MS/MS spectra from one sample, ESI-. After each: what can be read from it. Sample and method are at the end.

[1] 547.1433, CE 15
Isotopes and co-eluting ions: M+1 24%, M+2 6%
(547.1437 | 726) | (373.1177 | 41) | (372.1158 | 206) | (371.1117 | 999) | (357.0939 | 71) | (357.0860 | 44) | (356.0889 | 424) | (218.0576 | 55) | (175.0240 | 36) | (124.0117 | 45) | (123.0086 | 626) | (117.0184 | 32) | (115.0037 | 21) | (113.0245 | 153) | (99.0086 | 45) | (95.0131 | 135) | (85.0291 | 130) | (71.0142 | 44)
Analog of Velutin-3-O beta-D-glucuronide (COc1cc(O)c2c(=O)cc(-c3ccc(OC4OC(C(=O)O)C(O)C(O)C4O)cc3)oc2c1); mass difference +88.0524, +C4H8O2. Ion C26H27O13-, neutral C26H28O13. The link is tentative. RT = 6.7 min.
Peak formulas, by exact mass: 547.1437 = C26H27O13- (precursor); 371.1117 = C20H19O7-; 175.0240 = C6H7O6-; 117.0184 = C4H5O4-; 115.0037 = C4H3O4-; 113.0245 = C5H5O3-; 99.0086 = C4H3O3-; 95.0131 = C5H3O2-; 85.0291 = C4H5O2-; 71.0142 = C3H3O2-

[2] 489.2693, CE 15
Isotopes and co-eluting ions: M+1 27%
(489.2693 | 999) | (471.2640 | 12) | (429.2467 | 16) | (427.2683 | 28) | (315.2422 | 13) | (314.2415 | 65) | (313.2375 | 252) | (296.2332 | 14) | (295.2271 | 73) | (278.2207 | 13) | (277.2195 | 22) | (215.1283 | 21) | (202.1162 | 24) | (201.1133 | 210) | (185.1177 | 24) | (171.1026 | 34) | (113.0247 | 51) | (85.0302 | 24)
Ion C24H41O10-, likely [M-H]- of C24H42O10; structure open. Confidence 0.95. RT = 7.4 min.
Possible structures for C24H42O10 [M-H]- (probability): 0.08 9-Hydroxy-10-O-glucuronoside-12Z-octadecenoate, CCCCCC=CCC(OC1OC(C(=O)O)C(O)C(O)C1O)C(O)CCCCCCCC(=O)O; 0.07 10-Hydroxy-octadec-12Z-enoate-9-glucuronide, CCCCCC=CCC(O)C(CCCCCCCC(=O)O)OC1OC(C(=O)O)C(O)C(O)C1O; 0.04 12-Hydroxy-13-O-glucuronoside-octadec-9Z-enoate, CCCCCC(O)C(CC=CCCCCCCCC(=O)O)OC1OC(C(=O)O)C(O)C(O)C1O; 0.81 other
Peak formulas, by exact mass: 489.2693 = C24H41O10- (precursor); 471.2640 = C24H39O9- loss of H2O; 429.2467 = C22H37O8- loss of C2H4O2; 427.2683 = C23H39O7- loss of CH2O3; 313.2375 = C18H33O4-; 295.2271 = C18H31O3-; 277.2195 = C18H29O2-; 215.1283 = C11H19O4-; 201.1133 = C10H17O4-; 185.1177 = C10H17O3-; 171.1026 = C9H15O3-; 113.0247 = C5H5O3-; 85.0302 = C4H5O2-

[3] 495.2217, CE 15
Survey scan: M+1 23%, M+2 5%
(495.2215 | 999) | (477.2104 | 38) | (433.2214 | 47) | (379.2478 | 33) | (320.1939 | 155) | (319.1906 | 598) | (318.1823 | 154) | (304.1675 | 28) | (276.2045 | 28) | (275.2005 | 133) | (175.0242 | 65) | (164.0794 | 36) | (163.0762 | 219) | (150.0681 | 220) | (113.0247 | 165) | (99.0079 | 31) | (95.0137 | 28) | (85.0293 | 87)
Ion C25H35O10-, likely [M-H]- of C25H36O10; structure open. Confidence 0.97. RT = 6.9 min.
Possible structures for C25H36O10 [M-H]- (probability): 0.29 alpha-CMBHC glucuronide, Cc1c(C)c2c(c(C)c1OC1OC(C(=O)O)C(O)C(O)C1O)CCC(C)(CCCC(C)C(=O)O)O2; 0.71 other
Peak formulas, by exact mass: 495.2215 = C25H35O10- (precursor); 477.2104 = C25H33O9- loss of H2O; 433.2214 = C24H33O7- loss of CH2O3; 379.2478 = C22H35O5-; 319.1906 = C19H27O4-; 275.2005 = C18H27O2-; 175.0242 = C6H7O6-; 163.0762 = C10H11O2-; 113.0247 = C5H5O3-; 99.0079 = C4H3O3-; 95.0137 = C5H3O2-; 85.0293 = C4H5O2-

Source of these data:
Mass spectrometer: Waters SYNAPT G2-S
